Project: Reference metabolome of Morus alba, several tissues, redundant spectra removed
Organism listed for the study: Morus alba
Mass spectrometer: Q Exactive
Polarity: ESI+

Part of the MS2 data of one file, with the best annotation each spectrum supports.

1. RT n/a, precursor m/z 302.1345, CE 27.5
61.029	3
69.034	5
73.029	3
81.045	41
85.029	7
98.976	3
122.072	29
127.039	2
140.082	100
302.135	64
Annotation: C12H20N3O6+; most likely C12H19N3O6 as [M+H]+. No structure assigned. Likely class: Organooxygen compounds. (p = 0.96).
Ranked candidates for C12H19N3O6 [M+H]+: Cc1ncc(COC2OC(CO)C(O)C(O)C2O)c(N)n1 (in silico) (16%); none of these (84%)
Peak assignments: 69.034 = C4H5O+; 81.045 = C4H5N2+; 85.029 = C4H5O2+; 122.072 = C6H8N3+; 140.082 = C6H10N3O+; 302.135 = C12H20N3O6+ precursor

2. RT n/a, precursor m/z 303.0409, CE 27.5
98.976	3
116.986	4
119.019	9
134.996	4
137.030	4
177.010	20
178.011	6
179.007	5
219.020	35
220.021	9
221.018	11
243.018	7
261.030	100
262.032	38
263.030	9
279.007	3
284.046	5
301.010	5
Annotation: Unknown.

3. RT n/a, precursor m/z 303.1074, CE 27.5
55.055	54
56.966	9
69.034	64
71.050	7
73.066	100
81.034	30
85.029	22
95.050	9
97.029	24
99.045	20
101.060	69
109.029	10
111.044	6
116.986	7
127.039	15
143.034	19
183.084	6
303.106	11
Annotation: Ion formula C13H19O8+; adduct and structure open. (p = 0.96).
Peak assignments: 55.055 = C4H7+; 69.034 = C4H5O+; 71.050 = C4H7O+; 73.066 = C4H9O+; 81.034 = C5H5O+; 85.029 = C4H5O2+; 95.050 = C6H7O+; 97.029 = C5H5O2+; 99.045 = C5H7O2+; 101.060 = C5H9O2+; 109.029 = C6H5O2+; 111.044 = C6H7O2+; 127.039 = C6H7O3+; 143.034 = C6H7O4+; 303.106 = C13H19O8+ precursor

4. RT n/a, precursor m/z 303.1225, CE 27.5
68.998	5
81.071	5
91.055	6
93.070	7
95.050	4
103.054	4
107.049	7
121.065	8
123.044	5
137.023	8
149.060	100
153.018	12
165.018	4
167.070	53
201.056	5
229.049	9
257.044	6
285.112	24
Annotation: Ion formula C17H19O5+; adduct and structure open. (p = 1.00).
Peak assignments: 68.998 = C3HO2+; 81.071 = C6H9+; 91.055 = C7H7+; 93.070 = C7H9+; 95.050 = C6H7O+; 103.054 = C8H7+; 107.049 = C7H7O+; 121.065 = C8H9O+; 123.044 = C7H7O2+; 137.023 = C7H5O3+; 149.060 = C9H9O2+; 153.018 = C7H5O4+; 165.018 = C8H5O4+; 167.070 = C9H11O3+; 201.056 = C12H9O3+; 229.049 = C13H9O4+ loss of C4H10O; 285.112 = C17H17O4+ loss of H2O

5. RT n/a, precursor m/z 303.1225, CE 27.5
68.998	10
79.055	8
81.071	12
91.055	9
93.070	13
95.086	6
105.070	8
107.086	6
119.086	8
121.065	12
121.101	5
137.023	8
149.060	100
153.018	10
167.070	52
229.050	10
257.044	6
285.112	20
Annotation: Ion formula C17H19O5+; adduct and structure open. (p = 1.00).
Peak assignments: 68.998 = C3HO2+; 79.055 = C6H7+; 81.071 = C6H9+; 91.055 = C7H7+; 93.070 = C7H9+; 95.086 = C7H11+; 105.070 = C8H9+; 107.086 = C8H11+; 119.086 = C9H11+; 121.065 = C8H9O+; 121.101 = C9H13+; 137.023 = C7H5O3+; 149.060 = C9H9O2+; 153.018 = C7H5O4+; 167.070 = C9H11O3+; 229.050 = C13H9O4+ loss of C4H10O

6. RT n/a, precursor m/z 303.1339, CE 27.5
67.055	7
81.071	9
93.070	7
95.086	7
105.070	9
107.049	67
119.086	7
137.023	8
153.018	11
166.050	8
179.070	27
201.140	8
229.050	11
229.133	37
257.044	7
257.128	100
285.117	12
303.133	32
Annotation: C16H19N2O4+; most likely C16H18N2O4 as [M+H]+. No structure assigned. (p = 0.72).
Peak assignments: 67.055 = C5H7+; 81.071 = C6H9+; 93.070 = C7H9+; 95.086 = C7H11+; 105.070 = C8H9+; 107.049 = C7H7O+; 119.086 = C9H11+; 137.023 = C7H5O3+; 153.018 = C7H5O4+; 166.050 = C8H8NO3+; 179.070 = C10H11O3+; 201.140 = C13H17N2+; 229.050 = C13H9O4+ loss of C3H10N2; 229.133 = C14H17N2O+ loss of C2H2O3; 257.128 = C15H17N2O2+ loss of CH2O2; 303.133 = C16H19N2O4+ precursor

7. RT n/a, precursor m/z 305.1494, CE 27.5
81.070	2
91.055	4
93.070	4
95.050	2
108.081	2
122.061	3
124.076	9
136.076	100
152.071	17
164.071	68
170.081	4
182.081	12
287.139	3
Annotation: Ion formula C16H21N2O4+; adduct and structure open. Likely class: Pyridines and derivatives. (p = 1.00).
Peak assignments: 93.070 = C7H9+; 124.076 = C7H10NO+; 136.076 = C8H10NO+; 152.071 = C8H10NO2+; 164.071 = C9H10NO2+; 182.081 = C9H12NO3+

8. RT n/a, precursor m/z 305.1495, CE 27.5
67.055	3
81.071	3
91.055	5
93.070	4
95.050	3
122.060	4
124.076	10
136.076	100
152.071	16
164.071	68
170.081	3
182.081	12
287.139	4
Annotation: Ion formula C16H21N2O4+; adduct and structure open. Likely class: Pyridines and derivatives. (p = 1.00).
Peak assignments: 91.055 = C7H7+; 93.070 = C7H9+; 124.076 = C7H10NO+; 136.076 = C8H10NO+; 152.071 = C8H10NO2+; 164.071 = C9H10NO2+; 182.081 = C9H12NO3+

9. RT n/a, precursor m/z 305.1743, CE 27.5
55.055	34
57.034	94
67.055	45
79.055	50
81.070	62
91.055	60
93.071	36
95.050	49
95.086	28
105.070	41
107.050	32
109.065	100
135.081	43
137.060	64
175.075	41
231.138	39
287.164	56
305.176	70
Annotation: Ion formula C18H25O4+; adduct and structure open. (p = 1.00).
Peak assignments: 55.055 = C4H7+; 57.034 = C3H5O+; 67.055 = C5H7+; 79.055 = C6H7+; 81.070 = C6H9+; 91.055 = C7H7+; 93.071 = C7H9+; 95.050 = C6H7O+; 95.086 = C7H11+; 105.070 = C8H9+; 107.050 = C7H7O+; 109.065 = C7H9O+; 135.081 = C9H11O+; 137.060 = C8H9O2+; 175.075 = C11H11O2+; 231.138 = C15H19O2+ loss of C3H6O2; 287.164 = C18H23O3+ loss of H2O; 305.176 = C18H25O4+ precursor

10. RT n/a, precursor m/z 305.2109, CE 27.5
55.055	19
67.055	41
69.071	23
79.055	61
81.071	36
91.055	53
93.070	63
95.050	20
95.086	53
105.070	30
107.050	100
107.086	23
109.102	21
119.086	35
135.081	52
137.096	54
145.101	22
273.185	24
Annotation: Ion formula C19H29O3+; adduct and structure open. (p = 1.00).
Peak assignments: 55.055 = C4H7+; 67.055 = C5H7+; 69.071 = C5H9+; 79.055 = C6H7+; 81.071 = C6H9+; 91.055 = C7H7+; 93.070 = C7H9+; 95.050 = C6H7O+; 95.086 = C7H11+; 105.070 = C8H9+; 107.050 = C7H7O+; 107.086 = C8H11+; 109.102 = C8H13+; 119.086 = C9H11+; 135.081 = C9H11O+; 137.096 = C9H13O+; 145.101 = C11H13+; 273.185 = C18H25O2+ loss of CH4O

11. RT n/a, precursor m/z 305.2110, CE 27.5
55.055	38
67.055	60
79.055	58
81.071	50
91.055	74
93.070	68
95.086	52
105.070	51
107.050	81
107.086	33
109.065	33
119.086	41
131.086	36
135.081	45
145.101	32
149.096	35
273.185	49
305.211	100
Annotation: Ion formula C19H29O3+; adduct and structure open. (p = 1.00).
Peak assignments: 55.055 = C4H7+; 67.055 = C5H7+; 79.055 = C6H7+; 81.071 = C6H9+; 91.055 = C7H7+; 93.070 = C7H9+; 95.086 = C7H11+; 105.070 = C8H9+; 107.050 = C7H7O+; 107.086 = C8H11+; 109.065 = C7H9O+; 119.086 = C9H11+; 131.086 = C10H11+; 135.081 = C9H11O+; 145.101 = C11H13+; 149.096 = C10H13O+; 273.185 = C18H25O2+ loss of CH4O; 305.211 = C19H29O3+ precursor

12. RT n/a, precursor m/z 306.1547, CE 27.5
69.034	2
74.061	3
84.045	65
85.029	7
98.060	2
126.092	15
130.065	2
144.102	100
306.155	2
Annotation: Ion formula C13H24NO7+; adduct and structure open. (p = 0.99).
Peak assignments: 84.045 = C4H6NO+; 85.029 = C4H5O2+; 126.092 = C7H12NO+; 144.102 = C7H14NO2+; 306.155 = C13H24NO7+ precursor

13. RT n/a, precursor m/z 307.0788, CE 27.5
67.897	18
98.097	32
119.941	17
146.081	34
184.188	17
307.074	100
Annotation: No annotation.

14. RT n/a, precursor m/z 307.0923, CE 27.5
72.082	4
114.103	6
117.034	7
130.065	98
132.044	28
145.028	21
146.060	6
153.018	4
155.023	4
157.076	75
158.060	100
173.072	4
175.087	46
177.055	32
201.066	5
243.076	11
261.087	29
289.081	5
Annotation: C14H15N2O6+; most likely C14H14N2O6 as [M+H]+. No structure assigned. (p = 0.95).
Peak assignments: 117.034 = C8H5O+; 130.065 = C9H8N+; 132.044 = C8H6NO+; 145.028 = C9H5O2+; 146.060 = C9H8NO+; 153.018 = C7H5O4+; 157.076 = C10H9N2+; 158.060 = C10H8NO+; 173.072 = C10H9N2O+; 175.087 = C10H11N2O+; 177.055 = C10H9O3+; 201.066 = C11H9N2O2+; 243.076 = C13H11N2O3+ loss of CH2O2 + H2O; 261.087 = C13H13N2O4+ loss of CH2O2

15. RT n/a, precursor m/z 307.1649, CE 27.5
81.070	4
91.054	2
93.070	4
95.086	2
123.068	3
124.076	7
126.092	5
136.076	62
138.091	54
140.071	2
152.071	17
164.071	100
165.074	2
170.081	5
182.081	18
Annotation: Ion formula probably C16H23N2O4+. (p = 0.72).
Peak assignments: 81.070 = C6H9+; 124.076 = C7H10NO+; 126.092 = C7H12NO+; 136.076 = C8H10NO+; 138.091 = C8H12NO+; 152.071 = C8H10NO2+; 164.071 = C9H10NO2+; 170.081 = C8H12NO3+; 182.081 = C9H12NO3+

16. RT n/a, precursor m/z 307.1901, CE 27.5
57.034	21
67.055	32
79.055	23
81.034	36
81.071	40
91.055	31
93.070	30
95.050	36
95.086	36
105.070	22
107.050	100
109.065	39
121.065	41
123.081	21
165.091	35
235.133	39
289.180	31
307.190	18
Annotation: Ion formula C18H27O4+; adduct and structure open. (p = 0.98).
Peak assignments: 57.034 = C3H5O+; 67.055 = C5H7+; 79.055 = C6H7+; 81.034 = C5H5O+; 81.071 = C6H9+; 91.055 = C7H7+; 93.070 = C7H9+; 95.050 = C6H7O+; 95.086 = C7H11+; 105.070 = C8H9+; 107.050 = C7H7O+; 109.065 = C7H9O+; 121.065 = C8H9O+; 123.081 = C8H11O+; 165.091 = C10H13O2+; 235.133 = C14H19O3+ loss of C4H8O; 289.180 = C18H25O3+ loss of H2O; 307.190 = C18H27O4+ precursor

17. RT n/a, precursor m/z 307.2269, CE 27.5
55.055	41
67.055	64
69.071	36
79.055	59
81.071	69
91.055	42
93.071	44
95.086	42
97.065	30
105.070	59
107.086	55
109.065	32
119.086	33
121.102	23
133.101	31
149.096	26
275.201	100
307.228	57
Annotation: Ion formula C19H31O3+; adduct and structure open. (p = 1.00).
Ranked candidates for C19H30O3 [M+H]+: CCC=CCC1C(=O)C=CC1CCCCCCCC(=O)OC (10%); none of these (90%)
Peak assignments: 55.055 = C4H7+; 67.055 = C5H7+; 69.071 = C5H9+; 79.055 = C6H7+; 81.071 = C6H9+; 91.055 = C7H7+; 93.071 = C7H9+; 95.086 = C7H11+; 97.065 = C6H9O+; 105.070 = C8H9+; 107.086 = C8H11+; 109.065 = C7H9O+; 119.086 = C9H11+; 121.102 = C9H13+; 133.101 = C10H13+; 149.096 = C10H13O+; 275.201 = C18H27O2+ loss of CH4O; 307.228 = C19H31O3+ precursor

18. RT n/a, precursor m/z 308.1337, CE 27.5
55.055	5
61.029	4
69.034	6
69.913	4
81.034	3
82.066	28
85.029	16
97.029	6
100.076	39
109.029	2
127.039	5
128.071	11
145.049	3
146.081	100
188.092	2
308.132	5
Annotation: C12H22NO8+; most likely C12H21NO8 as [M+H]+. No structure assigned. (p = 0.97).
Peak assignments: 55.055 = C4H7+; 69.034 = C4H5O+; 82.066 = C5H8N+; 85.029 = C4H5O2+; 97.029 = C5H5O2+; 100.076 = C5H10NO+; 127.039 = C6H7O3+; 128.071 = C6H10NO2+; 146.081 = C6H12NO3+; 308.132 = C12H22NO8+ precursor

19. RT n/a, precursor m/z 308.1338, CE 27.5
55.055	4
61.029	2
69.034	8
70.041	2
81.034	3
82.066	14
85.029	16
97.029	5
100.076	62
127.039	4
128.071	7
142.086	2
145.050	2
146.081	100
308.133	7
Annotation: C12H22NO8+; most likely C12H21NO8 as [M+H]+. No structure assigned. (p = 0.96).
Peak assignments: 69.034 = C4H5O+; 82.066 = C5H8N+; 85.029 = C4H5O2+; 97.029 = C5H5O2+; 100.076 = C5H10NO+; 127.039 = C6H7O3+; 128.071 = C6H10NO2+; 146.081 = C6H12NO3+; 308.133 = C12H22NO8+ precursor

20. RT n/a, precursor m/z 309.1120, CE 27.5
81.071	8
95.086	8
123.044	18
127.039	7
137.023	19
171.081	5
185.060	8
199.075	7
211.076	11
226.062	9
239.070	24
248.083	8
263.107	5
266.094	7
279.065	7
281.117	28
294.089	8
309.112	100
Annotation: Ion formula C19H17O4+; adduct and structure open. (p = 1.00).
Peak assignments: 81.071 = C6H9+; 95.086 = C7H11+; 123.044 = C7H7O2+; 127.039 = C6H7O3+; 137.023 = C7H5O3+; 171.081 = C12H11O+; 185.060 = C12H9O2+; 199.075 = C13H11O2+; 211.076 = C14H11O2+ loss of C5H6O2; 226.062 = C14H10O3+•; 239.070 = C15H11O3+ loss of C4H6O; 248.083 = C17H12O2+•; 263.107 = C18H15O2+ loss of CH2O2; 266.094 = C17H14O3+•; 279.065 = C17H11O4+ loss of C2H6; 281.117 = C18H17O3+ loss of CO; 294.089 = C18H14O4+•; 309.112 = C19H17O4+ precursor

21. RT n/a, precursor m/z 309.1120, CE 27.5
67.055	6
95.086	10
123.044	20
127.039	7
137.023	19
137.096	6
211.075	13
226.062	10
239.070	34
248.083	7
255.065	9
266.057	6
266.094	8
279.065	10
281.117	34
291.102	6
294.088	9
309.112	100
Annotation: Ion formula C19H17O4+; adduct and structure open. (p = 1.00).
Peak assignments: 67.055 = C5H7+; 95.086 = C7H11+; 123.044 = C7H7O2+; 127.039 = C6H7O3+; 137.023 = C7H5O3+; 211.075 = C14H11O2+ loss of C5H6O2; 226.062 = C14H10O3+•; 239.070 = C15H11O3+ loss of C4H6O; 248.083 = C17H12O2+•; 255.065 = C15H11O4+ loss of C4H6; 266.057 = C16H10O4+•; 266.094 = C17H14O3+•; 279.065 = C17H11O4+ loss of C2H6; 281.117 = C18H17O3+ loss of CO; 291.102 = C19H15O3+ loss of H2O; 294.088 = C18H14O4+•; 309.112 = C19H17O4+ precursor

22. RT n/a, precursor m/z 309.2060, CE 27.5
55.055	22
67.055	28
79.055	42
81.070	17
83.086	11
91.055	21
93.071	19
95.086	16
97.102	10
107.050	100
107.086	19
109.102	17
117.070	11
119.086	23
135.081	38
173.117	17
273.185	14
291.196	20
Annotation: Ion formula C18H29O4+; adduct and structure open. (p = 1.00).
Peak assignments: 55.055 = C4H7+; 67.055 = C5H7+; 79.055 = C6H7+; 81.070 = C6H9+; 83.086 = C6H11+; 91.055 = C7H7+; 93.071 = C7H9+; 95.086 = C7H11+; 97.102 = C7H13+; 107.050 = C7H7O+; 107.086 = C8H11+; 109.102 = C8H13+; 117.070 = C9H9+; 119.086 = C9H11+; 135.081 = C9H11O+; 173.117 = C9H17O3+; 273.185 = C18H25O2+ loss of 2 H2O; 291.196 = C18H27O3+ loss of H2O

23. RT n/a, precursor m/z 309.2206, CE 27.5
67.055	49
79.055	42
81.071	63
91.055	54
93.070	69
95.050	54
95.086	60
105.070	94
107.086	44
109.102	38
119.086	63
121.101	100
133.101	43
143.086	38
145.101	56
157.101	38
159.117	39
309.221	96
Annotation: Ion formula C22H29O+; adduct and structure open. (p = 0.97).
Ranked candidates: CC(C=CC=C(C)C=CC1C(C)=CC(O)CC1(C)C)=CC=CC=O as [M+H-H2O]+ (19%); CC(C=CC=C(C)C=CC=CC1=C(C)C=CCC1(C)C)=CC=O as [M+H]+ (11%); 2,6,11,15-tetramethyloctadeca-2,4,6,8,10,12,14,16-octaenal, CC=CC(C)=CC=CC(C)=CC=CC=C(C)C=CC=C(C)C=O as [M+H]+ (4%); none of these (66%)
Peak assignments: 67.055 = C5H7+; 79.055 = C6H7+; 81.071 = C6H9+; 91.055 = C7H7+; 93.070 = C7H9+; 95.050 = C6H7O+; 95.086 = C7H11+; 105.070 = C8H9+; 107.086 = C8H11+; 109.102 = C8H13+; 119.086 = C9H11+; 121.101 = C9H13+; 133.101 = C10H13+; 143.086 = C11H11+; 145.101 = C11H13+; 157.101 = C12H13+; 159.117 = C12H15+; 309.221 = C22H29O+ precursor

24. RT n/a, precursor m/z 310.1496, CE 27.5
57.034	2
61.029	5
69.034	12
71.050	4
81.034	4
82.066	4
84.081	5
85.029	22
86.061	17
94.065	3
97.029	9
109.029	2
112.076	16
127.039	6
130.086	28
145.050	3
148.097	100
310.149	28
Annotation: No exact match. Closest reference: 4,4-dimethyl-3-[(2S,3R,4S,5S,6R)-3,4,5-trihydroxy-6-(hydroxymethyl)oxan-2-yl]oxyoxolan-2-one, CC1(C)COC(=O)C1OC1OC(CO)C(O)C(O)C1O ([M+H]+ 293.1231), shifted by +17.0265 (+H3N). 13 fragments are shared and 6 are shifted. That gives C12H24NO8+. The formula is firmer than the structure.
Peak assignments: 57.034 = C3H5O+; 61.029 = C2H5O2+; 69.034 = C4H5O+; 71.050 = C4H7O+; 81.034 = C5H5O+; 84.081 = C5H10N+; 85.029 = C4H5O2+; 86.061 = C4H8NO+; 97.029 = C5H5O2+; 109.029 = C6H5O2+; 112.076 = C6H10NO+; 127.039 = C6H7O3+; 130.086 = C6H12NO2+; 145.050 = C6H9O4+; 148.097 = C6H14NO3+; 310.149 = C12H24NO8+ precursor

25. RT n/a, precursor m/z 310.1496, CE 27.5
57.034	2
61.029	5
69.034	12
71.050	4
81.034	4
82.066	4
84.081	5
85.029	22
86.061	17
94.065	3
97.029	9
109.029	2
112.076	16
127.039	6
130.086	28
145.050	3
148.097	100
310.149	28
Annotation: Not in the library, but it fragments like 4,4-dimethyl-3-[(2S,3R,4S,5S,6R)-3,4,5-trihydroxy-6-(hydroxymethyl)oxan-2-yl]oxyoxolan-2-one (CC1(C)COC(=O)C1OC1OC(CO)C(O)C(O)C1O) offset by +17.0265 = +H3N. (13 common, 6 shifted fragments) Ion formula C12H24NO8+. The scaffold is a hypothesis.
Peak assignments: 57.034 = C3H5O+; 61.029 = C2H5O2+; 69.034 = C4H5O+; 71.050 = C4H7O+; 81.034 = C5H5O+; 84.081 = C5H10N+; 85.029 = C4H5O2+; 86.061 = C4H8NO+; 97.029 = C5H5O2+; 109.029 = C6H5O2+; 112.076 = C6H10NO+; 127.039 = C6H7O3+; 130.086 = C6H12NO2+; 145.050 = C6H9O4+; 148.097 = C6H14NO3+; 310.149 = C12H24NO8+ precursor

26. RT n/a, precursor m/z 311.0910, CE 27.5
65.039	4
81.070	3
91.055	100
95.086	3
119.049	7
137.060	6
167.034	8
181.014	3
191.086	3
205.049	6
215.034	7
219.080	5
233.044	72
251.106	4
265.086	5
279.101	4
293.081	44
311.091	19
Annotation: Ion formula C18H15O5+; adduct and structure open. (p = 0.99).
Peak assignments: 91.055 = C7H7+; 119.049 = C8H7O+; 137.060 = C8H9O2+; 167.034 = C8H7O4+; 205.049 = C11H9O4+; 215.034 = C12H7O4+ loss of C6H8O; 233.044 = C12H9O5+ loss of C6H6; 265.086 = C17H13O3+ loss of CH2O2; 293.081 = C18H13O4+ loss of H2O; 311.091 = C18H15O5+ precursor

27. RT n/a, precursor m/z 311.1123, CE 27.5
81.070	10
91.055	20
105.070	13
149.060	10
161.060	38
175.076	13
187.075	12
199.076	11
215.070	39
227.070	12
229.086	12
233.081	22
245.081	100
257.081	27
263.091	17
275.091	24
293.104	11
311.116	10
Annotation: Ion formula C15H19O7+; adduct and structure open. (p = 0.99).
Peak assignments: 81.070 = C6H9+; 91.055 = C7H7+; 105.070 = C8H9+; 149.060 = C9H9O2+; 161.060 = C10H9O2+; 175.076 = C11H11O2+; 187.075 = C12H11O2+; 199.076 = C13H11O2+; 215.070 = C13H11O3+ loss of C2H8O4; 227.070 = C14H11O3+ loss of CH8O4; 229.086 = C14H13O3+ loss of CH6O4; 233.081 = C13H13O4+ loss of C2H6O3; 245.081 = C14H13O4+ loss of CH6O3; 257.081 = C15H13O4+ loss of 3 H2O; 263.091 = C14H15O5+ loss of CH4O2; 275.091 = C15H15O5+ loss of 2 H2O; 311.116 = C15H19O7+ precursor

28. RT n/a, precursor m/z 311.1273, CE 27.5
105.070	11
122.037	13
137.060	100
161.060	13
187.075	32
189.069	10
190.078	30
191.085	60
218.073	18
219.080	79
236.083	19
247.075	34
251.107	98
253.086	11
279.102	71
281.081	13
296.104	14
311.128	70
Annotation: Ion formula C19H19O4+; adduct and structure open. (p = 1.00).
Peak assignments: 105.070 = C8H9+; 122.037 = C7H6O2+•; 137.060 = C8H9O2+; 161.060 = C10H9O2+; 187.075 = C12H11O2+; 189.069 = C15H9+; 190.078 = C15H10+•; 191.085 = C15H11+; 218.073 = C16H10O+•; 219.080 = C16H11O+ loss of C3H8O3; 236.083 = C16H12O2+•; 247.075 = C17H11O2+ loss of C2H8O2; 251.107 = C17H15O2+ loss of C2H4O2; 253.086 = C16H13O3+ loss of C3H6O; 279.102 = C18H15O3+ loss of CH4O; 281.081 = C17H13O4+ loss of C2H6; 296.104 = C18H16O4+•; 311.128 = C19H19O4+ precursor

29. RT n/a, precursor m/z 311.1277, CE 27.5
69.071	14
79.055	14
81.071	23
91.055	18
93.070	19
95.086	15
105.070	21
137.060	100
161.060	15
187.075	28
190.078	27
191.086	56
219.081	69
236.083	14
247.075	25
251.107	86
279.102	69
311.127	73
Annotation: Ion formula C19H19O4+; adduct and structure open. (p = 1.00).
Peak assignments: 69.071 = C5H9+; 79.055 = C6H7+; 81.071 = C6H9+; 91.055 = C7H7+; 93.070 = C7H9+; 95.086 = C7H11+; 105.070 = C8H9+; 137.060 = C8H9O2+; 161.060 = C10H9O2+; 187.075 = C12H11O2+; 190.078 = C15H10+•; 191.086 = C15H11+; 219.081 = C16H11O+ loss of C3H8O3; 236.083 = C16H12O2+•; 247.075 = C17H11O2+ loss of C2H8O2; 251.107 = C17H15O2+ loss of C2H4O2; 279.102 = C18H15O3+ loss of CH4O; 311.127 = C19H19O4+ precursor
